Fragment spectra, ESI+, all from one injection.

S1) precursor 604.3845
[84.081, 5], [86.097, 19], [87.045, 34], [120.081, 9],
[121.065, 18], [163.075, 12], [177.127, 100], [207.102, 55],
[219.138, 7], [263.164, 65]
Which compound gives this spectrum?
Cc1cc(CCC(=O)OCCOCCOCCOC(=O)CCc2cc(C)c(O)c(C(C)(C)C)c2)cc(C(C)(C)C)c1O or a close isomer (C34H50O8, [M+NH4]+). Likely class: Benzene and substituted derivatives. RT = 301 s.
Assigned peaks: 263.164 C16H23O3+; 219.138 C14H19O2+; 207.102 C12H15O3+; 177.127 C12H17O+; 163.075 C10H11O2+; 121.065 C8H9O+; 87.045 C4H7O2+
Possible structures for C34H50O8 [M+NH4]+ (probability): Cc1cc(CCC(=O)OCCOCCOCCOC(=O)CCc2cc(C)c(O)c(C(C)(C)C)c2)cc(C(C)(C)C)c1O, p=41%; none of these, p=59%

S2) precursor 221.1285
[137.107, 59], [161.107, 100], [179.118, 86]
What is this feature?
Ion formula C12H17N2O2+; adduct and structure open. Likely class: Benzene and substituted derivatives. RT = 288 s.
Assigned peaks: 179.118 C10H15N2O+ loss of C2H2O; 161.107 C10H13N2+ loss of C2H4O2; 137.107 C8H13N2+ loss of C4H4O2

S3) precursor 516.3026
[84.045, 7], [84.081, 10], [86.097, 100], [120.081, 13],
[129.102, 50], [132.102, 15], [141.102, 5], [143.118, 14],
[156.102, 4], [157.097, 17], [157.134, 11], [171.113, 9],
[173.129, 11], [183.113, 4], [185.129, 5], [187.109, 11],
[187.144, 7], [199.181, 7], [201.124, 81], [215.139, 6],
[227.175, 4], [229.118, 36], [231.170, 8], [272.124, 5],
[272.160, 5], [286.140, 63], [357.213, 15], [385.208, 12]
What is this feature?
C23H42N5O8+; most likely C23H41N5O8 as [M+H]+. No structure assigned. RT = 289 s.
Assigned peaks: 385.208 C17H29N4O6+ loss of C6H13NO2; 357.213 C16H29N4O5+ loss of C7H13NO3; 286.140 C12H20N3O5+; 272.160 C12H22N3O4+; 272.124 C11H18N3O5+; 231.170 C11H23N2O3+; 229.118 C10H17N2O4+; 227.175 C12H23N2O2+; 215.139 C10H19N2O3+; 201.124 C9H17N2O3+; 199.181 C11H23N2O+; 187.144 C9H19N2O2+; 187.109 C8H15N2O3+; 185.129 C9H17N2O2+; 183.113 C9H15N2O2+; 173.129 C8H17N2O2+; 171.113 C8H15N2O2+; 157.134 C8H17N2O+; 157.097 C7H13N2O2+; 156.102 C8H14NO2+; 143.118 C7H15N2O+; 141.102 C7H13N2O+; 132.102 C6H14NO2+; 129.102 C6H13N2O+; 120.081 C8H10N+; 86.097 C5H12N+; 84.081 C5H10N+; 84.045 C4H6NO+

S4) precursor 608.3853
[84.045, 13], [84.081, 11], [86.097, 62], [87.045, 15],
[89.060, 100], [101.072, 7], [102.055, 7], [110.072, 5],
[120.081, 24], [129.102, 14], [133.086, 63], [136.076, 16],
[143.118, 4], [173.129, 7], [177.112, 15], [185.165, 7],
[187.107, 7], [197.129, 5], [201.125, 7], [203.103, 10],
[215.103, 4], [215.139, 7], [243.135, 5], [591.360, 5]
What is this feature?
Ion formula C26H58NO14+; adduct and structure open. Likely class: Organooxygen compounds. RT = 279 s.
Assigned peaks: 591.360 C26H55O14+ loss of NH3; 177.112 C8H17O4+; 133.086 C6H13O3+; 89.060 C4H9O2+; 87.045 C4H7O2+

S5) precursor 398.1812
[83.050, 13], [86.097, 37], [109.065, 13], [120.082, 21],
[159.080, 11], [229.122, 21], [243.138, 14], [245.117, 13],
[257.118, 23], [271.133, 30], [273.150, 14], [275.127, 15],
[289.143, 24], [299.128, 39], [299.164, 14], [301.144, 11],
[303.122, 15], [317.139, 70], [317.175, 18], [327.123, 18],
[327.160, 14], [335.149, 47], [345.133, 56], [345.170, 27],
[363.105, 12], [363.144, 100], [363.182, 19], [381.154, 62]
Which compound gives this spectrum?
Ion formula C19H28NO8+; adduct and structure open. RT = 305 s.
Assigned peaks: 381.154 C19H25O8+ loss of NH3; 363.144 C19H23O7+ loss of H2O + NH3; 345.133 C19H21O6+ loss of 2 H2O + NH3; 335.149 C18H23O6+ loss of CH5NO2; 327.123 C19H19O5+ loss of H9NO3; 317.139 C18H21O5+ loss of CH7NO3; 303.122 C17H19O5+ loss of C2H9NO3; 301.144 C18H21O4+ loss of CH7NO4; 299.128 C18H19O4+ loss of CH9NO4; 289.143 C17H21O4+ loss of C2H7NO4; 275.127 C16H19O4+ loss of C3H9NO4; 273.150 C17H21O3+ loss of C2H7NO5; 271.133 C17H19O3+ loss of C2H9NO5; 257.118 C16H17O3+ loss of C3H11NO5; 245.117 C15H17O3+ loss of C4H11NO5; 243.138 C16H19O2+ loss of C3H9NO6; 229.122 C15H17O2+ loss of C4H11NO6; 159.080 C11H11O+; 109.065 C7H9O+; 83.050 C5H7O+

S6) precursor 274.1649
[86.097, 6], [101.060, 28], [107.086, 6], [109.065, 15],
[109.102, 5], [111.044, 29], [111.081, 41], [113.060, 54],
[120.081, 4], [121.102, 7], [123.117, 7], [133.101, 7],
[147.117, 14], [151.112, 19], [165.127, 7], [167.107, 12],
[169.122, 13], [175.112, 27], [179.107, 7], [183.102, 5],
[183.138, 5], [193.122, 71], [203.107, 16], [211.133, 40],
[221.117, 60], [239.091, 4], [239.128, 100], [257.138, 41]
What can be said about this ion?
Ion formula C13H24NO5+; adduct and structure open. RT = 297 s.
Assigned peaks: 257.138 C13H21O5+ loss of NH3; 239.128 C13H19O4+ loss of H2O + NH3; 221.117 C13H17O3+ loss of 2 H2O + NH3; 211.133 C12H19O3+ loss of CH5NO2; 203.107 C13H15O2+ loss of H9NO3; 193.122 C12H17O2+ loss of CH7NO3; 183.138 C11H19O2+ loss of C2H5NO3; 183.102 C10H15O3+ loss of C3H9NO2; 179.107 C11H15O2+ loss of C2H9NO3; 175.112 C12H15O+ loss of CH9NO4; 169.122 C10H17O2+ loss of C3H7NO3; 167.107 C10H15O2+ loss of C3H9NO3; 165.127 C11H17O+ loss of C2H7NO4; 151.112 C10H15O+ loss of C3H9NO4; 147.117 C11H15+ loss of C2H9NO5; 133.101 C10H13+ loss of C3H11NO5; 123.117 C9H15+ loss of C4H9NO5; 121.102 C9H13+ loss of C4H11NO5; 113.060 C6H9O2+ loss of C7H15NO3; 111.081 C7H11O+ loss of C6H13NO4; 111.044 C6H7O2+ loss of C7H17NO3; 109.102 C8H13+ loss of C5H11NO5; 109.065 C7H9O+ loss of C6H15NO4; 107.086 C8H11+ loss of C5H13NO5; 101.060 C5H9O2+ loss of C8H15NO3

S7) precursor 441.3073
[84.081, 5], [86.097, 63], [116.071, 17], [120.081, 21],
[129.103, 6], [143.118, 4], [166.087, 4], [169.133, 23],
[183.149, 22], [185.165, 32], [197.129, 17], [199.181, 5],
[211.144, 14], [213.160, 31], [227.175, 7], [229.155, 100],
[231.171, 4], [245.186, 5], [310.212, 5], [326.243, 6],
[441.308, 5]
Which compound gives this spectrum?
C22H41N4O5+; most likely C22H40N4O5 as [M+H]+. No structure assigned. RT = 290 s.
Assigned peaks: 441.308 C22H41N4O5+ (precursor); 326.243 C17H32N3O3+ loss of C5H9NO2; 245.186 C12H25N2O3+ loss of C10H16N2O2; 231.171 C11H23N2O3+; 229.155 C11H21N2O3+; 227.175 C12H23N2O2+; 213.160 C11H21N2O2+; 211.144 C11H19N2O2+; 199.181 C11H23N2O+; 197.129 C10H17N2O2+; 185.165 C10H21N2O+; 183.149 C10H19N2O+; 169.133 C9H17N2O+; 166.087 C9H12NO2+; 143.118 C7H15N2O+; 129.103 C6H13N2O+; 120.081 C8H10N+; 116.071 C5H10NO2+; 86.097 C5H12N+; 84.081 C5H10N+

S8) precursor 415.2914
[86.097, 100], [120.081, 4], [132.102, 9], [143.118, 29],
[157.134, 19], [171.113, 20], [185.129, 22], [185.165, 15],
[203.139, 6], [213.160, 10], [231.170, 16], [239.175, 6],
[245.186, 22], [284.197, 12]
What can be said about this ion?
C20H39N4O5+; most likely C20H38N4O5 as [M+H]+. No structure assigned. RT = 284 s.
Assigned peaks: 284.197 C14H26N3O3+ loss of C6H13NO2; 245.186 C12H25N2O3+ loss of C8H14N2O2; 239.175 C13H23N2O2+ loss of C7H16N2O3; 231.170 C11H23N2O3+ loss of C9H16N2O2; 213.160 C11H21N2O2+; 203.139 C9H19N2O3+; 185.165 C10H21N2O+; 185.129 C9H17N2O2+; 171.113 C8H15N2O2+; 157.134 C8H17N2O+; 143.118 C7H15N2O+; 132.102 C6H14NO2+; 120.081 C8H10N+; 86.097 C5H12N+

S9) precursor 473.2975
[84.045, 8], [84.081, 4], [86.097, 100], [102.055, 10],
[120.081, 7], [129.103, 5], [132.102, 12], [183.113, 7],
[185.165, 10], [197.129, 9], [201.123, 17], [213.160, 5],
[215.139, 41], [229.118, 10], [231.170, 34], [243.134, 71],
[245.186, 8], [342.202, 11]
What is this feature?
C22H41N4O7+; most likely C22H40N4O7 as [M+H]+. No structure assigned. RT = 283 s.
Assigned peaks: 245.186 C12H25N2O3+; 243.134 C11H19N2O4+; 231.170 C11H23N2O3+; 229.118 C10H17N2O4+; 215.139 C10H19N2O3+; 213.160 C11H21N2O2+; 201.123 C9H17N2O3+; 197.129 C10H17N2O2+; 185.165 C10H21N2O+; 183.113 C9H15N2O2+; 132.102 C6H14NO2+; 129.103 C6H13N2O+; 120.081 C8H10N+; 102.055 C4H8NO2+; 86.097 C5H12N+; 84.081 C5H10N+; 84.045 C4H6NO+

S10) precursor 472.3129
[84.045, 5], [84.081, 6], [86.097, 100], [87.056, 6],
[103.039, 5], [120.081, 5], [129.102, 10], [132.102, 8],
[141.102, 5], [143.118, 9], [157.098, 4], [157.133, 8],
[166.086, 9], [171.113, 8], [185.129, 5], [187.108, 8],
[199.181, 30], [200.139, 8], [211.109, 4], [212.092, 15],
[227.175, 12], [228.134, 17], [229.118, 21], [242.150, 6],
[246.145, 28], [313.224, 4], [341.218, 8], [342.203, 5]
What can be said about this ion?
C22H42N5O6+; most likely C22H41N5O6 as [M+H]+. No structure assigned. RT = 290 s.
Assigned peaks: 342.203 C16H28N3O5+ loss of C6H14N2O; 341.218 C16H29N4O4+ loss of C6H13NO2; 313.224 C15H29N4O3+ loss of C7H13NO3; 246.145 C10H20N3O4+; 242.150 C11H20N3O3+; 229.118 C10H17N2O4+; 228.134 C10H18N3O3+; 227.175 C12H23N2O2+; 212.092 C10H14NO4+; 211.109 C10H15N2O3+; 200.139 C9H18N3O2+; 199.181 C11H23N2O+; 187.108 C8H15N2O3+; 185.129 C9H17N2O2+; 171.113 C8H15N2O2+; 166.086 C9H12NO2+; 157.133 C8H17N2O+; 157.098 C7H13N2O2+; 143.118 C7H15N2O+; 141.102 C7H13N2O+; 132.102 C6H14NO2+; 129.102 C6H13N2O+; 120.081 C8H10N+; 103.039 C4H7O3+; 87.056 C3H7N2O+; 86.097 C5H12N+; 84.081 C5H10N+; 84.045 C4H6NO+

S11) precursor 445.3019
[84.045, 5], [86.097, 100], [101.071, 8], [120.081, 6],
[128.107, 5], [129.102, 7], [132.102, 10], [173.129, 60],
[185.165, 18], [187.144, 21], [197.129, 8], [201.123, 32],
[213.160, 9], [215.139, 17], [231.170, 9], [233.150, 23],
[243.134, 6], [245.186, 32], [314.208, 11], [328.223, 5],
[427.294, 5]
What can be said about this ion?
C21H41N4O6+; most likely C21H40N4O6 as [M+H]+. No structure assigned. RT = 285 s.
Assigned peaks: 427.294 C21H39N4O5+ loss of H2O; 328.223 C16H30N3O4+ loss of C5H11NO2; 314.208 C15H28N3O4+ loss of C6H13NO2; 245.186 C12H25N2O3+; 243.134 C11H19N2O4+; 233.150 C10H21N2O4+; 231.170 C11H23N2O3+; 215.139 C10H19N2O3+; 213.160 C11H21N2O2+; 201.123 C9H17N2O3+; 197.129 C10H17N2O2+; 187.144 C9H19N2O2+; 185.165 C10H21N2O+; 173.129 C8H17N2O2+; 132.102 C6H14NO2+; 129.102 C6H13N2O+; 128.107 C7H14NO+; 120.081 C8H10N+; 101.071 C4H9N2O+; 86.097 C5H12N+; 84.045 C4H6NO+

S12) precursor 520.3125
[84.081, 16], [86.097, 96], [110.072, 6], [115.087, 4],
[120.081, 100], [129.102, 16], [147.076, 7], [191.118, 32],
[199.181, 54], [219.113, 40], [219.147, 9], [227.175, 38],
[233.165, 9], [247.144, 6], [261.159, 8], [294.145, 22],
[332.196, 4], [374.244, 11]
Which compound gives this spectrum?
C26H42N5O6+; most likely C26H41N5O6 as [M+H]+. No structure assigned. Likely class: Polypeptides. RT = 290 s.
Assigned peaks: 374.244 C21H32N3O3+ loss of C5H10N2O3; 332.196 C18H26N3O3+ loss of C8H16N2O3; 294.145 C14H20N3O4+; 261.159 C15H21N2O2+; 247.144 C14H19N2O2+; 233.165 C14H21N2O+; 227.175 C12H23N2O2+; 219.113 C12H15N2O2+; 199.181 C11H23N2O+; 191.118 C11H15N2O+; 147.076 C5H11N2O3+; 129.102 C6H13N2O+; 120.081 C8H10N+; 115.087 C5H11N2O+; 110.072 C5H8N3+; 86.097 C5H12N+; 84.081 C5H10N+

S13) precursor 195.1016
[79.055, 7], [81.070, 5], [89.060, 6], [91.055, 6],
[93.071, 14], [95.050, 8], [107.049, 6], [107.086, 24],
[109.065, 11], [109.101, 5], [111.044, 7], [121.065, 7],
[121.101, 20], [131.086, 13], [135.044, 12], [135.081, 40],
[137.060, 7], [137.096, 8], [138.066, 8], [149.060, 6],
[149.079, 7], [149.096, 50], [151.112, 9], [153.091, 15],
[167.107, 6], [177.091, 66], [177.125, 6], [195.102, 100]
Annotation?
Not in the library, but it fragments like Terrecyclic Acid (C=C1C(=O)CC2C3CCC(C(=O)O)C12CC3(C)C) offset by -54.0470 = -C4H6. Formula C11H14O3, [M+H]+. Treat the relationship as a lead only. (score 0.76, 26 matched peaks). RT = 303 s.
Assigned peaks: 195.102 C11H15O3+ (precursor); 177.091 C11H13O2+ loss of H2O; 167.107 C10H15O2+ loss of CO; 153.091 C9H13O2+ loss of C2H2O; 149.096 C10H13O+ loss of CH2O2; 135.081 C9H11O+ loss of C2H4O2; 131.086 C10H11+ loss of CH2O2 + H2O; 121.101 C9H13+ loss of C2H2O3; 121.065 C8H9O+ loss of C3H6O2; 111.044 C6H7O2+ loss of C5H8O; 109.065 C7H9O+ loss of C4H6O2; 107.086 C8H11+ loss of C3H4O3; 107.049 C7H7O+ loss of C4H8O2; 93.071 C7H9+ loss of C4H6O3; 91.055 C7H7+ loss of C4H8O3; 81.070 C6H9+ loss of C5H6O3; 79.055 C6H7+ loss of C5H8O3

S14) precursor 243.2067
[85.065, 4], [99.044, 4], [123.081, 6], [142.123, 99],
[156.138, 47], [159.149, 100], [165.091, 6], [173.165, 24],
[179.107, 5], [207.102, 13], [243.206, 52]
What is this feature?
C13H27N2O2+; most likely C13H26N2O2 as [M+H]+. No structure assigned. RT = 296 s.
Assigned peaks: 243.206 C13H27N2O2+ (precursor); 173.165 C9H21N2O+ loss of C4H6O; 159.149 C8H19N2O+ loss of C5H8O; 156.138 C9H18NO+ loss of C4H9NO; 142.123 C8H16NO+ loss of C5H11NO; 123.081 C8H11O+ loss of C5H16N2O; 99.044 C5H7O2+ loss of C8H20N2; 85.065 C5H9O+ loss of C8H18N2O
Possible structures for C13H26N2O2 [M+H]+ (probability): N-[4-(butanoylamino)butyl]-3-methylbutanamide, CCCC(=O)NCCCCNC(=O)CC(C)C, p=28%; CCCCC(=O)NCCCCNC(=O)CCC (in silico), p=3%; none of these, p=69%

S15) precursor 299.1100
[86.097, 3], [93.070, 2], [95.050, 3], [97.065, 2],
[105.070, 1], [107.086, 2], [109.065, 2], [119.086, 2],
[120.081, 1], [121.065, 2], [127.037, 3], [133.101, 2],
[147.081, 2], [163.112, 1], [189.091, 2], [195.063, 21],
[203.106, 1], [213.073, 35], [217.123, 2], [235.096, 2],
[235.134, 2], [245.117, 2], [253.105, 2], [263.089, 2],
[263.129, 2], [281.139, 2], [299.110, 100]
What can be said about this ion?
C12H20NaO7+; most likely C12H20O7 as [M+Na]+. No structure assigned. RT = 291 s.
Assigned peaks: 299.110 C12H20NaO7+ (precursor); 253.105 C11H18NaO5+ loss of CH2O2; 213.073 C8H14NaO5+ loss of C4H6O2; 195.063 C8H12NaO4+ loss of C4H8O3; 163.112 C11H15O+ loss of CH5NaO6; 147.081 C10H11O+ loss of C2H9NaO6; 133.101 C10H13+ loss of C2H7NaO7; 127.037 C4H8NaO3+ loss of C8H12O4; 121.065 C8H9O+ loss of C4H11NaO6; 119.086 C9H11+ loss of C3H9NaO7; 109.065 C7H9O+ loss of C5H11NaO6; 107.086 C8H11+ loss of C4H9NaO7; 105.070 C8H9+ loss of C4H11NaO7; 97.065 C6H9O+; 95.050 C6H7O+; 93.070 C7H9+
Possible structures for C12H20O7 [M+Na]+ (probability): 3R-[3R-(3R-Hydroxybutyryloxy)-butyryloxy)buteric acid, CC(O)CC(=O)OC(C)CC(=O)OC(C)CC(=O)O, p=49%; none of these, p=51%

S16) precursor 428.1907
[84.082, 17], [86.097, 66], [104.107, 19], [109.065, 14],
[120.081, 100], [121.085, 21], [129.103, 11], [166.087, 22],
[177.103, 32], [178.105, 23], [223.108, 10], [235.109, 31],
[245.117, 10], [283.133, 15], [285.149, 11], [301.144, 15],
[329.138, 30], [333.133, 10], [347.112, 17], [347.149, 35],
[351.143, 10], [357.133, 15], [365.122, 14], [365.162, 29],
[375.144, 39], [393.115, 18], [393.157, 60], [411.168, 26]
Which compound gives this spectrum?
Ion formula C20H30NO9+; adduct and structure open. RT = 302 s.
Assigned peaks: 393.157 C20H25O8+ loss of H2O + NH3; 375.144 C20H23O7+ loss of 2 H2O + NH3; 357.133 C20H21O6+ loss of H9NO3; 351.143 C18H23O7+ loss of C2H7NO2; 347.149 C19H23O6+ loss of CH7NO3; 347.112 C18H19O7+ loss of C2H11NO2; 333.133 C18H21O6+ loss of C2H9NO3; 329.138 C19H21O5+ loss of CH9NO4; 301.144 C18H21O4+ loss of C2H9NO5; 285.149 C18H21O3+ loss of C2H9NO6; 283.133 C18H19O3+ loss of C2H11NO6; 166.087 C9H12NO2+; 109.065 C7H9O+

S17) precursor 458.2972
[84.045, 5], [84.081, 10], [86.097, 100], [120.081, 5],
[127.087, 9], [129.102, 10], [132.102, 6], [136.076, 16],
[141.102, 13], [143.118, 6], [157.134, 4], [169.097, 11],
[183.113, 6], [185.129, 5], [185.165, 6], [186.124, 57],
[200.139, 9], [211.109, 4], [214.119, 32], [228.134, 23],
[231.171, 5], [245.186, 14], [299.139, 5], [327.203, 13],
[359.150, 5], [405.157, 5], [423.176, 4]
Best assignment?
C21H40N5O6+; most likely C21H39N5O6 as [M+H]+. No structure assigned. RT = 269 s.
Assigned peaks: 327.203 C15H27N4O4+ loss of C6H13NO2; 245.186 C12H25N2O3+; 231.171 C11H23N2O3+; 228.134 C10H18N3O3+; 214.119 C9H16N3O3+; 211.109 C10H15N2O3+; 200.139 C9H18N3O2+; 186.124 C8H16N3O2+; 185.165 C10H21N2O+; 185.129 C9H17N2O2+; 183.113 C9H15N2O2+; 169.097 C8H13N2O2+; 157.134 C8H17N2O+; 143.118 C7H15N2O+; 141.102 C7H13N2O+; 136.076 C8H10NO+; 132.102 C6H14NO2+; 129.102 C6H13N2O+; 127.087 C6H11N2O+; 120.081 C8H10N+; 86.097 C5H12N+; 84.081 C5H10N+; 84.045 C4H6NO+

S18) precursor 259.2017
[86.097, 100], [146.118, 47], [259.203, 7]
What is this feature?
C13H27N2O3+; most likely C13H26N2O3 as [M+H]+. No structure assigned. Likely class: Carboxylic acids and derivatives. RT = 298 s.
Assigned peaks: 259.203 C13H27N2O3+ (precursor); 146.118 C7H16NO2+ loss of C6H11NO; 86.097 C5H12N+ loss of C8H15NO3
Possible structures for C13H26N2O3 [M+H]+ (probability): Leu-leu-ome, COC(=O)C(CC(C)C)NC(=O)C(N)CC(C)C, p=23%; none of these, p=77%

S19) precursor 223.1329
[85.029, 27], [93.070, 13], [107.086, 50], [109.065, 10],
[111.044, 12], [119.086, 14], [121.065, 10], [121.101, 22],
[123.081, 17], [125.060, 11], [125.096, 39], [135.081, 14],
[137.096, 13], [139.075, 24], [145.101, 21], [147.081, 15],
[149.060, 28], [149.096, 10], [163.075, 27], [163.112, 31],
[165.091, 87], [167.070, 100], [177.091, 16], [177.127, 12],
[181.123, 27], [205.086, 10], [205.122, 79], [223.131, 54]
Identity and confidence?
No annotation. RT = 275 s

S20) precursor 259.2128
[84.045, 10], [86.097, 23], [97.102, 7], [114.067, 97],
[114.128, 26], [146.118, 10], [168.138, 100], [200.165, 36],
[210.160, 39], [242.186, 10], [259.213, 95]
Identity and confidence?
C12H27N4O2+; most likely C12H26N4O2 as [M+H]+. No structure assigned. Likely class: Carboxylic acids and derivatives. RT = 306 s.
Assigned peaks: 259.213 C12H27N4O2+ (precursor); 242.186 C12H24N3O2+ loss of NH3; 210.160 C11H20N3O+ loss of CH7NO; 200.165 C11H22NO2+ loss of CH5N3; 168.138 C10H18NO+ loss of C2H9N3O; 146.118 C7H16NO2+ loss of C5H11N3; 114.128 C7H16N+ loss of C5H11N3O2; 114.067 C4H8N3O+ loss of C8H19NO; 97.102 C7H13+ loss of C5H14N4O2; 86.097 C5H12N+ loss of C7H15N3O2; 84.045 C4H6NO+ loss of C8H21N3O

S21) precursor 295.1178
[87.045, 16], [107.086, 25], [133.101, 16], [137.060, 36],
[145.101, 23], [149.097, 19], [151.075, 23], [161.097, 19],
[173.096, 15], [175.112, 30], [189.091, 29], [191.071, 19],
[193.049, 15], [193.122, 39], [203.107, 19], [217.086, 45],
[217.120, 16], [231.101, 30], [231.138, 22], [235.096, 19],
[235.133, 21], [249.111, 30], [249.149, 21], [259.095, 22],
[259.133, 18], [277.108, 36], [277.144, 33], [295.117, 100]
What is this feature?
C15H19O6+; most likely C15H18O6 as [M+H]+. No structure assigned. RT = 301 s.
Assigned peaks: 295.117 C15H19O6+ (precursor); 277.108 C15H17O5+ loss of H2O; 235.096 C13H15O4+ loss of C2H4O2; 231.101 C14H15O3+ loss of CH2O2 + H2O; 217.086 C13H13O3+ loss of C2H6O3; 203.107 C13H15O2+ loss of C2H4O4; 193.122 C12H17O2+ loss of C3H2O4; 193.049 C10H9O4+ loss of C5H10O2; 191.071 C11H11O3+ loss of C4H8O3; 189.091 C12H13O2+ loss of C3H6O4; 175.112 C12H15O+ loss of C3H4O5; 173.096 C12H13O+ loss of C3H6O5; 161.097 C11H13O+ loss of C4H6O5; 151.075 C9H11O2+ loss of C6H8O4; 149.097 C10H13O+ loss of C5H6O5; 145.101 C11H13+ loss of C4H6O6; 137.060 C8H9O2+ loss of C7H10O4; 133.101 C10H13+ loss of C5H6O6; 107.086 C8H11+ loss of C7H8O6; 87.045 C4H7O2+

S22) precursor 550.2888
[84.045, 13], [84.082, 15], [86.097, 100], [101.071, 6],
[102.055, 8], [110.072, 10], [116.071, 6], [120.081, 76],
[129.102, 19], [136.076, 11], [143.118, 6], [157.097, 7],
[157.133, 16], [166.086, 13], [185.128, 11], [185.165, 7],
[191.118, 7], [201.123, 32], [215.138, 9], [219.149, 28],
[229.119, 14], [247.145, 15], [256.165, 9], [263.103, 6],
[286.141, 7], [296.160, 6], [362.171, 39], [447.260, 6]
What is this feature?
C26H40N5O8+; most likely C26H39N5O8 as [M+H]+. No structure assigned. Likely class: Polypeptides. RT = 282 s.
Assigned peaks: 447.260 C23H35N4O5+ loss of C3H5NO3; 362.171 C18H24N3O5+ loss of C8H16N2O3; 296.160 C14H22N3O4+; 286.141 C12H20N3O5+; 263.103 C13H15N2O4+; 247.145 C14H19N2O2+; 229.119 C10H17N2O4+; 219.149 C13H19N2O+; 201.123 C9H17N2O3+; 191.118 C11H15N2O+; 185.165 C10H21N2O+; 185.128 C9H17N2O2+; 166.086 C9H12NO2+; 157.133 C8H17N2O+; 157.097 C7H13N2O2+; 143.118 C7H15N2O+; 136.076 C8H10NO+; 129.102 C6H13N2O+; 120.081 C8H10N+; 116.071 C5H10NO2+; 110.072 C5H8N3+; 102.055 C4H8NO2+; 101.071 C4H9N2O+; 86.097 C5H12N+; 84.082 C5H10N+; 84.045 C4H6NO+

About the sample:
Source given for the study: environmental samples
Instrument: Q Exactive
Material: seawater dissolved organic matter
Extract: PPL solid-phase extraction
Method: positive mode
Dataset: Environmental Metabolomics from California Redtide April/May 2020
